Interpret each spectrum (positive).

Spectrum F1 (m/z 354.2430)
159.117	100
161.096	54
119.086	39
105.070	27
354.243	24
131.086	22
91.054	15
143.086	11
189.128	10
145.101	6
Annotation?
Likely formula C23H28O2 ([M+NH4]+, ion C23H32NO2+). Confidence 0.72. Elutes at 1138 s.
Annotated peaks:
- 91.054: C7H7+
- 105.070: C8H9+
- 119.086: C9H11+
- 131.086: C10H11+
- 143.086: C11H11+
- 145.101: C11H13+
- 159.117: C12H15+
- 161.096: C11H13O+
- 189.128: C13H17O+
- 354.243: C23H32NO2+ (precursor)

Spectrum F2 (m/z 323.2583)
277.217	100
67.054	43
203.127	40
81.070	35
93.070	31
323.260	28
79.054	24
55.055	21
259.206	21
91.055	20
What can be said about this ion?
Ion formula C20H35O3+; adduct and structure open. Confidence 0.99. Elutes at 1153 s.
Annotated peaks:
- 55.055: C4H7+
- 67.054: C5H7+
- 79.054: C6H7+
- 81.070: C6H9+
- 91.055: C7H7+
- 93.070: C7H9+
- 259.206: C18H27O+ (C2H8O2 lost)
- 277.217: C18H29O2+ (C2H6O lost)
- 323.260: C20H35O3+ (precursor)

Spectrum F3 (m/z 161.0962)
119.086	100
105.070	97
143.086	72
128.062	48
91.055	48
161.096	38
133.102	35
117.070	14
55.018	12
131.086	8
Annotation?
Ion formula C11H13O+; adduct and structure open. Confidence 1.00. Elutes at 1102 s.
Annotated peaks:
- 55.018: C3H3O+
- 91.055: C7H7+ (C4H6O lost)
- 105.070: C8H9+ (C3H4O lost)
- 117.070: C9H9+ (C2H4O lost)
- 119.086: C9H11+ (C2H2O lost)
- 128.062: C10H8+•
- 131.086: C10H11+ (CH2O lost)
- 133.102: C10H13+ (CO lost)
- 143.086: C11H11+ (H2O lost)
- 161.096: C11H13O+ (precursor)

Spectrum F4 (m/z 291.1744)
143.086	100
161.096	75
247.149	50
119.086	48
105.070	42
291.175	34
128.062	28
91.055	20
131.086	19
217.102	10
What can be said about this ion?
Tentative composition C21H23O+. Confidence 0.85. Elutes at 1103 s.
Annotated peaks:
- 91.055: C7H7+
- 105.070: C8H9+
- 119.086: C9H11+
- 128.062: C10H8+•
- 131.086: C10H11+
- 143.086: C11H11+
- 161.096: C11H13O+
- 217.102: C17H13+ (C4H10O lost)
- 247.149: C19H19+ (C2H4O lost)
- 291.175: C21H23O+ (precursor)

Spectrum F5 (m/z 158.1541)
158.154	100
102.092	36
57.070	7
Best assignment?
Likely formula C9H19NO ([M+H]+, ion C9H20NO+). Confidence 0.98. Elutes at 1132 s.
Annotated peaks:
- 57.070: C4H9+
- 102.092: C5H12NO+ (C4H8 lost)
- 158.154: C9H20NO+ (precursor)

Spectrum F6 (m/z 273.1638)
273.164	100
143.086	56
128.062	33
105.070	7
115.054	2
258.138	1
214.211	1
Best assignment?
Tentative composition C21H21+. This ion alone may not settle the call. Confidence 0.78. Elutes at 1104 s.
Annotated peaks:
- 105.070: C8H9+
- 128.062: C10H8+•
- 143.086: C11H11+
- 273.164: C21H21+ (precursor)

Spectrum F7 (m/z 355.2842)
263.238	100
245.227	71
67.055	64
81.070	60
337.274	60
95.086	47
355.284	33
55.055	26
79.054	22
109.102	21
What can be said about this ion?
Level 3: C21H38O4 | [M+H]+ | MG 18:2 or isomer. Elutes at 1159 s.
Annotated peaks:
- 79.054: C6H7+
- 81.070: C6H9+
- 95.086: C7H11+
- 109.102: C8H13+
- 245.227: C18H29+
- 263.238: C18H31O+ (C3H8O3 lost)
- 337.274: C21H37O3+ (H2O lost)
- 355.284: C21H39O4+ (precursor)

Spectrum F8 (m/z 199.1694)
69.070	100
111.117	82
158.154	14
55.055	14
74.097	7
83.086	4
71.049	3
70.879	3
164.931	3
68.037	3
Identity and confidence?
Ion formula C12H23O2+; adduct and structure open. Confidence 1.00. Elutes at 1160 s.
Candidates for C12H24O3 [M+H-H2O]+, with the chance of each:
- 0.16 CC(C)C(=O)OCC(C)(C)C(O)C(C)C
- 0.84 something else
Annotated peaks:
- 55.055: C4H7+
- 69.070: C5H9+
- 83.086: C6H11+
- 111.117: C8H15+ (C4H8O2 lost)

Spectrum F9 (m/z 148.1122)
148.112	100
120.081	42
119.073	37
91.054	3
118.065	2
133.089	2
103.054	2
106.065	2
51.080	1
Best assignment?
Ion formula C10H14N+; adduct and structure open. Confidence 1.00. Elutes at 1092 s.
Annotated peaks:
- 91.054: C7H7+ (C3H7N lost)
- 103.054: C8H7+ (C2H7N lost)
- 118.065: C8H8N+ (C2H6 lost)
- 119.073: C8H9N+•
- 120.081: C8H10N+ (C2H4 lost)
- 148.112: C10H14N+ (precursor)

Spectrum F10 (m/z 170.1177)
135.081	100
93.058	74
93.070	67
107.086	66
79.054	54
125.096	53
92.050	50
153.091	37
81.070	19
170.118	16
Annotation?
Ion formula C9H16NO2+; adduct and structure open. Confidence 0.96. Elutes at 1129 s.
Annotated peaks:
- 79.054: C6H7+ (C3H9NO2 lost)
- 81.070: C6H9+ (C3H7NO2 lost)
- 92.050: C6H6N+ (C3H10O2 lost)
- 93.058: C6H7N+•
- 93.070: C7H9+ (C2H7NO2 lost)
- 107.086: C8H11+ (CH5NO2 lost)
- 125.096: C8H13O+ (CH3NO lost)
- 135.081: C9H11O+ (H2O + NH3 lost)
- 153.091: C9H13O2+ (NH3 lost)
- 170.118: C9H16NO2+ (precursor)

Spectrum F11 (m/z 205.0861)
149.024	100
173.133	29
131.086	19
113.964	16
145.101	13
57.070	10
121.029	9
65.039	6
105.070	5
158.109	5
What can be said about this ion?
Ion formula C12H13O3+; adduct and structure open. Class: Benzene and substituted derivatives. Confidence 1.00. Elutes at 1121 s.
Candidates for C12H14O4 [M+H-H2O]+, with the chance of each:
- 0.10 Monobutyl phthalate, CCCCOC(=O)c1ccccc1C(=O)O
- 0.05 Diethyl phthalate, CCOC(=O)c1ccccc1C(=O)OCC
- 0.85 something else
Annotated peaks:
- 57.070: C4H9+
- 65.039: C5H5+
- 105.070: C8H9+
- 121.029: C7H5O2+ (C5H8O lost)
- 131.086: C10H11+ (C2H2O3 lost)
- 149.024: C8H5O3+ (C4H8 lost)

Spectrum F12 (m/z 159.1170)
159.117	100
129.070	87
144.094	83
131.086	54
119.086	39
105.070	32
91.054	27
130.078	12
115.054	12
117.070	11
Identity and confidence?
Ion formula C12H15+; adduct and structure open. Confidence 1.00. Elutes at 1097 s.
Annotated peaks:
- 91.054: C7H7+ (C5H8 lost)
- 105.070: C8H9+ (C4H6 lost)
- 115.054: C9H7+ (C3H8 lost)
- 117.070: C9H9+ (C3H6 lost)
- 119.086: C9H11+ (C3H4 lost)
- 129.070: C10H9+ (C2H6 lost)
- 130.078: C10H10+•
- 131.086: C10H11+ (C2H4 lost)
- 144.094: C11H12+•
- 159.117: C12H15+ (precursor)

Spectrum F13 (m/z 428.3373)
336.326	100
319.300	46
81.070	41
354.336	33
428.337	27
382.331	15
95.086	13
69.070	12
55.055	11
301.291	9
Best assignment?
Ion formula C24H46NO5+; adduct and structure open. Confidence 0.93. Elutes at 1146 s.
Annotated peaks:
- 55.055: C4H7+
- 69.070: C5H9+
- 81.070: C6H9+
- 95.086: C7H11+
- 319.300: C22H39O+
- 336.326: C22H42NO+ (C2H4O4 lost)
- 428.337: C24H46NO5+ (precursor)

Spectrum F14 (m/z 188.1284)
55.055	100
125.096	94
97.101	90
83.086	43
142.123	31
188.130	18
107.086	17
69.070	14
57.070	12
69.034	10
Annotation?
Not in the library, but it fragments like Azelaic acid (O=C(O)CCCCCCCC(=O)O) offset by -0.9840 = +HN -O. Likely C9H17NO3, observed as [M+H]+. Reads as O replaced by NH (such as acid to amide). The formula is firmer than the structure. Elutes at 1136 s.
Annotated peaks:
- 55.055: C4H7+
- 57.070: C4H9+
- 69.034: C4H5O+
- 69.070: C5H9+
- 83.086: C6H11+
- 97.101: C7H13+ (C2H5NO3 lost)
- 107.086: C8H11+ (CH7NO3 lost)
- 125.096: C8H13O+ (CH5NO2 lost)
- 142.123: C8H16NO+ (CH2O2 lost)
- 188.130: C9H18NO3+ (precursor)

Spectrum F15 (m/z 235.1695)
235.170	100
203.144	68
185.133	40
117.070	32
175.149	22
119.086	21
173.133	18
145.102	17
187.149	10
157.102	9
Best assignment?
Ion formula C15H23O2+; adduct and structure open. Confidence 1.00. Elutes at 1107 s.
Annotated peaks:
- 117.070: C9H9+
- 119.086: C9H11+
- 145.102: C11H13+ (C4H10O2 lost)
- 157.102: C12H13+ (C3H10O2 lost)
- 173.133: C13H17+ (C2H6O2 lost)
- 175.149: C13H19+ (C2H4O2 lost)
- 185.133: C14H17+ (CH6O2 lost)
- 187.149: C14H19+ (CH4O2 lost)
- 203.144: C14H19O+ (CH4O lost)
- 235.170: C15H23O2+ (precursor)

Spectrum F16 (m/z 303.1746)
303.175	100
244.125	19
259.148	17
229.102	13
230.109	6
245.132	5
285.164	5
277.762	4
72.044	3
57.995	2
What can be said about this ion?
Ion formula C22H23O+; adduct and structure open. Confidence 0.99. Elutes at 1092 s.
Annotated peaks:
- 229.102: C18H13+ (C4H10O lost)
- 230.109: C18H14+•
- 244.125: C19H16+•
- 245.132: C19H17+ (C3H6O lost)
- 259.148: C20H19+ (C2H4O lost)
- 285.164: C22H21+ (H2O lost)
- 303.175: C22H23O+ (precursor)

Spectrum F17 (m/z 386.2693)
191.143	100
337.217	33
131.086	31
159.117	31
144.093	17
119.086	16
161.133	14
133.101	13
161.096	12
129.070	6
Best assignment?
Likely formula C24H32O3 ([M+NH4]+, ion C24H36NO3+). Confidence 0.95. Elutes at 1155 s.
Annotated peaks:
- 119.086: C9H11+
- 129.070: C10H9+
- 131.086: C10H11+
- 133.101: C10H13+
- 144.093: C11H12+•
- 159.117: C12H15+
- 161.096: C11H13O+
- 161.133: C12H17+
- 191.143: C13H19O+
- 337.217: C23H29O2+ (CH7NO lost)

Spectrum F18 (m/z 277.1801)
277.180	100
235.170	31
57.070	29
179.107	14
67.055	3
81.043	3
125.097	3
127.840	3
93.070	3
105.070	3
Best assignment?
Ion formula C17H25O3+; adduct and structure open. Confidence 0.99. Elutes at 1106 s.
Annotated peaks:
- 57.070: C4H9+
- 67.055: C5H7+
- 93.070: C7H9+
- 105.070: C8H9+
- 125.097: C8H13O+
- 179.107: C11H15O2+ (C6H10O lost)
- 235.170: C15H23O2+ (C2H2O lost)
- 277.180: C17H25O3+ (precursor)

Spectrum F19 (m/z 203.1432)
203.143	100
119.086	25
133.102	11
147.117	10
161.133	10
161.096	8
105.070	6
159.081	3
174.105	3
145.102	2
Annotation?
Ion formula C14H19O+; adduct and structure open. Confidence 1.00. May be an in-source fragment of F15. Elutes at 1103 s.
Annotated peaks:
- 105.070: C8H9+ (C6H10O lost)
- 119.086: C9H11+ (C5H8O lost)
- 133.102: C10H13+ (C4H6O lost)
- 145.102: C11H13+ (C3H6O lost)
- 147.117: C11H15+ (C3H4O lost)
- 159.081: C11H11O+ (C3H8 lost)
- 161.096: C11H13O+ (C3H6 lost)
- 161.133: C12H17+ (C2H2O lost)
- 174.105: C12H14O+•
- 203.143: C14H19O+ (precursor)

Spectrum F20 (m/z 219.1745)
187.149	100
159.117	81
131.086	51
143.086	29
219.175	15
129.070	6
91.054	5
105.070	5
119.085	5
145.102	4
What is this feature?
Ion formula C15H23O+; adduct and structure open. Confidence 1.00. Elutes at 1128 s.
Annotated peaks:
- 91.054: C7H7+
- 105.070: C8H9+
- 119.085: C9H11+
- 131.086: C10H11+ (C5H12O lost)
- 159.117: C12H15+ (C3H8O lost)
- 187.149: C14H19+ (CH4O lost)
- 219.175: C15H23O+ (precursor)

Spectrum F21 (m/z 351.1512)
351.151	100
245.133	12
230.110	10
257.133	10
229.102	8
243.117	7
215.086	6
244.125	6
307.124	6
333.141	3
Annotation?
Formula only (level 4): C22H23O2P, [M+H]+. Elutes at 1113 s.

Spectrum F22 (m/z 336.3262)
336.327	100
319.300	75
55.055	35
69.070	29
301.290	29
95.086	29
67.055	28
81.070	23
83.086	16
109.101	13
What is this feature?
Ion formula C22H42NO+; adduct and structure open. Confidence 0.99. Elutes at 1157 s.
Annotated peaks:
- 55.055: C4H7+
- 67.055: C5H7+
- 69.070: C5H9+
- 81.070: C6H9+
- 83.086: C6H11+
- 95.086: C7H11+
- 109.101: C8H13+
- 301.290: C22H37+ (H2O + NH3 lost)
- 319.300: C22H39O+ (NH3 lost)
- 336.327: C22H42NO+ (precursor)

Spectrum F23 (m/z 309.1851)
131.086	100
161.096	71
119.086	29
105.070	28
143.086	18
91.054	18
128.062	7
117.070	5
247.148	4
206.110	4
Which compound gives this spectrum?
Likely formula C21H24O2 ([M+H]+, ion C21H25O2+). Confidence 0.70. Elutes at 1102 s.
Annotated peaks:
- 91.054: C7H7+
- 105.070: C8H9+
- 117.070: C9H9+
- 119.086: C9H11+
- 131.086: C10H11+
- 143.086: C11H11+
- 161.096: C11H13O+
- 247.148: C19H19+ (C2H6O2 lost)

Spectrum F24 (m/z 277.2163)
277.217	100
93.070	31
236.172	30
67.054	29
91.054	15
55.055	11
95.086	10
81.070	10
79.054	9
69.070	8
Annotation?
Ion formula C18H29O2+; adduct and structure open. Confidence 1.00. Elutes at 1103 s.
Annotated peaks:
- 55.055: C4H7+
- 67.054: C5H7+
- 69.070: C5H9+
- 79.054: C6H7+
- 81.070: C6H9+
- 91.054: C7H7+
- 93.070: C7H9+
- 95.086: C7H11+
- 277.217: C18H29O2+ (precursor)

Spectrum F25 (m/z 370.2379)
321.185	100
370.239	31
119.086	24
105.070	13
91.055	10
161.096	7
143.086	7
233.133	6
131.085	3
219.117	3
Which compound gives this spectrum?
Ion formula C23H32NO3+; adduct and structure open. Confidence 0.92. Elutes at 1087 s.
Annotated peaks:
- 91.055: C7H7+
- 105.070: C8H9+
- 119.086: C9H11+
- 143.086: C11H11+
- 161.096: C11H13O+
- 321.185: C22H25O2+ (CH7NO lost)
- 370.239: C23H32NO3+ (precursor)

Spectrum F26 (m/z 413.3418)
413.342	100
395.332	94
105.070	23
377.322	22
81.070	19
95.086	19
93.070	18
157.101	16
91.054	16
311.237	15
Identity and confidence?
Ion formula C28H45O2+; adduct and structure open. Confidence 1.00. Elutes at 1097 s.
Candidates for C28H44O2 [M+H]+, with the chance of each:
- 0.11 1alpha-hydroxyvitamin D2, C=C1C(=CC=C2CCCC3(C)C2CCC3C(C)C=CC(C)C(C)C)CC(O)CC1O
- 0.05 3beta-hydroxyergosta-8,24(28)-dien-7-one, C=C(CCC(C)C1CCC2C3=C(CCC21C)C1(C)CCC(O)CC1CC3=O)C(C)C
- 0.84 something else
Annotated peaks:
- 81.070: C6H9+
- 91.054: C7H7+
- 93.070: C7H9+
- 95.086: C7H11+
- 105.070: C8H9+
- 157.101: C12H13+
- 377.322: C28H41+ (2 H2O lost)
- 395.332: C28H43O+ (H2O lost)
- 413.342: C28H45O2+ (precursor)

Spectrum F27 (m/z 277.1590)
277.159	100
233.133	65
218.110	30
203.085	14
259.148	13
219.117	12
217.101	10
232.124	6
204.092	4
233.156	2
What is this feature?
Ion formula C20H21O+; adduct and structure open. Confidence 1.00. Elutes at 1094 s.
Annotated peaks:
- 203.085: C16H11+ (C4H10O lost)
- 217.101: C17H13+ (C3H8O lost)
- 218.110: C17H14+•
- 219.117: C17H15+ (C3H6O lost)
- 233.133: C18H17+ (C2H4O lost)
- 259.148: C20H19+ (H2O lost)
- 277.159: C20H21O+ (precursor)

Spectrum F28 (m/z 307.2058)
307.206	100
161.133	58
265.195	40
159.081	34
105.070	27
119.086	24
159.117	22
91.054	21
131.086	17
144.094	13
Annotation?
Ion formula C22H27O+; adduct and structure open. Confidence 0.98. Elutes at 1100 s.
Annotated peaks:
- 91.054: C7H7+
- 105.070: C8H9+
- 119.086: C9H11+
- 131.086: C10H11+
- 144.094: C11H12+•
- 159.081: C11H11O+
- 159.117: C12H15+
- 161.133: C12H17+
- 265.195: C20H25+ (C2H2O lost)
- 307.206: C22H27O+ (precursor)

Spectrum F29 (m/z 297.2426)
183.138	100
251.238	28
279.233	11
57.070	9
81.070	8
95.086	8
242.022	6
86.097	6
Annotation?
Ion formula C18H33O3+; adduct and structure open. Confidence 1.00. Elutes at 1120 s.
Annotated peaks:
- 57.070: C4H9+
- 81.070: C6H9+
- 95.086: C7H11+
- 183.138: C11H19O2+
- 251.238: C17H31O+ (CH2O2 lost)
- 279.233: C18H31O2+ (H2O lost)

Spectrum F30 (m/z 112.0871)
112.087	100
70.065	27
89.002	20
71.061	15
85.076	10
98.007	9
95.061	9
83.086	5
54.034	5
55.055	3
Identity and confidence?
Ion formula C5H10N3+; adduct and structure open. Confidence 1.00. Elutes at 1149 s.
Annotated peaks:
- 54.034: C3H4N+ (C2H6N2 lost)
- 55.055: C4H7+ (CH3N3 lost)
- 70.065: C4H8N+ (CH2N2 lost)
- 71.061: C3H7N2+ (C2H3N lost)
- 85.076: C4H9N2+ (HCN lost)
- 95.061: C5H7N2+ (NH3 lost)
- 112.087: C5H10N3+ (precursor)

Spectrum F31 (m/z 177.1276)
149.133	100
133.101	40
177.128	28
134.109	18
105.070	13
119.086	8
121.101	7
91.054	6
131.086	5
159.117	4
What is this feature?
Ion formula C12H17O+; adduct and structure open. Confidence 1.00. Elutes at 1093 s.
Annotated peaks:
- 91.054: C7H7+ (C5H10O lost)
- 105.070: C8H9+ (C4H8O lost)
- 119.086: C9H11+ (C3H6O lost)
- 121.101: C9H13+ (C3H4O lost)
- 131.086: C10H11+ (C2H6O lost)
- 133.101: C10H13+ (C2H4O lost)
- 134.109: C10H14+•
- 149.133: C11H17+ (CO lost)
- 177.128: C12H17O+ (precursor)

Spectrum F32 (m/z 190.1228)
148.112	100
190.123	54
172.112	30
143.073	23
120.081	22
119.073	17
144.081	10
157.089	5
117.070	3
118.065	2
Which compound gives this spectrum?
Likely formula C12H15NO ([M+H]+, ion C12H16NO+). Confidence 0.91. Elutes at 1089 s.
Annotated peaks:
- 119.073: C8H9N+•
- 120.081: C8H10N+ (C4H6O lost)
- 143.073: C10H9N+•
- 144.081: C10H10N+ (C2H6O lost)
- 148.112: C10H14N+ (C2H2O lost)
- 172.112: C12H14N+ (H2O lost)
- 190.123: C12H16NO+ (precursor)

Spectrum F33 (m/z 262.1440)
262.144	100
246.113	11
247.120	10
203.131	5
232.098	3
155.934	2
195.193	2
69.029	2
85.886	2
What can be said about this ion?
Likely formula C15H19NO3 ([M+H]+, ion C15H20NO3+). Class: Benzoxazoles. Confidence 0.92. Elutes at 1107 s.
Annotated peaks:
- 203.131: C13H17NO+•
- 232.098: C13H14NO3+ (C2H6 lost)
- 246.113: C14H16NO3+ (CH4 lost)
- 247.120: C14H17NO3+•
- 262.144: C15H20NO3+ (precursor)

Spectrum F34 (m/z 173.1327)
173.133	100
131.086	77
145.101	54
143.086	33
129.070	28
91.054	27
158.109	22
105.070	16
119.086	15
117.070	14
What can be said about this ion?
Ion formula C13H17+; adduct and structure open. Confidence 1.00. Elutes at 1121 s.
Annotated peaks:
- 91.054: C7H7+ (C6H10 lost)
- 105.070: C8H9+ (C5H8 lost)
- 117.070: C9H9+ (C4H8 lost)
- 119.086: C9H11+ (C4H6 lost)
- 129.070: C10H9+ (C3H8 lost)
- 131.086: C10H11+ (C3H6 lost)
- 143.086: C11H11+ (C2H6 lost)
- 145.101: C11H13+ (C2H4 lost)
- 158.109: C12H14+•
- 173.133: C13H17+ (precursor)

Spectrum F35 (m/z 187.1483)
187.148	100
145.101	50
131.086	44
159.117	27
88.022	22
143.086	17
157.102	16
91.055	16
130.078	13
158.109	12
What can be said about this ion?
Ion formula C14H19+; adduct and structure open. Confidence 1.00. Elutes at 1144 s.
Annotated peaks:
- 91.055: C7H7+ (C7H12 lost)
- 130.078: C10H10+•
- 131.086: C10H11+ (C4H8 lost)
- 143.086: C11H11+ (C3H8 lost)
- 145.101: C11H13+ (C3H6 lost)
- 157.102: C12H13+ (C2H6 lost)
- 158.109: C12H14+•
- 159.117: C12H15+ (C2H4 lost)
- 187.148: C14H19+ (precursor)

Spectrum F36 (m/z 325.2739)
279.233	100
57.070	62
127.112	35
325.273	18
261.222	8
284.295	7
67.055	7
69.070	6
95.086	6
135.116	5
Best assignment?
Tentative composition C20H37O3+. Confidence 0.83. Elutes at 1124 s.
Annotated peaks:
- 57.070: C4H9+
- 67.055: C5H7+
- 69.070: C5H9+
- 95.086: C7H11+
- 127.112: C8H15O+
- 135.116: C10H15+
- 261.222: C18H29O+ (C2H8O2 lost)
- 279.233: C18H31O2+ (C2H6O lost)
- 325.273: C20H37O3+ (precursor)

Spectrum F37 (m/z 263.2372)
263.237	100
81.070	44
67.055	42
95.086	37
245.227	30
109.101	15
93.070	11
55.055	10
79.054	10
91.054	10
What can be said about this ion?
Ion formula C18H31O+; adduct and structure open. Confidence 1.00. Elutes at 1158 s.
Annotated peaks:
- 55.055: C4H7+
- 67.055: C5H7+
- 79.054: C6H7+
- 81.070: C6H9+
- 91.054: C7H7+
- 93.070: C7H9+
- 95.086: C7H11+
- 109.101: C8H13+
- 245.227: C18H29+ (H2O lost)
- 263.237: C18H31O+ (precursor)

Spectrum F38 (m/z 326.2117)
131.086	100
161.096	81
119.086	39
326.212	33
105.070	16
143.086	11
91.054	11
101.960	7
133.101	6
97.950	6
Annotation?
Ion formula C21H28NO2+; adduct and structure open. Class: Benzene and substituted derivatives. Confidence 1.00. Elutes at 1101 s.
Annotated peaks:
- 91.054: C7H7+
- 105.070: C8H9+
- 119.086: C9H11+
- 131.086: C10H11+
- 133.101: C10H13+
- 143.086: C11H11+
- 161.096: C11H13O+
- 326.212: C21H28NO2+ (precursor)

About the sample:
The study covers: Eurotium cristatum, Cladosporium tenuissimum, Penicillium sp., Penicillium oxalicum
This injection: medium: tea-based medium; treatment: EGCG bioconversion by fungus; method: Q Exactive
Title: 15 fungal isolates bioconversion EGCG
Tags: flavan-3-ol B-ring fission analogues, Fuzhuan brick tea, dark teas, solid-state fermentation system, fungi, inclusion complexation
Repository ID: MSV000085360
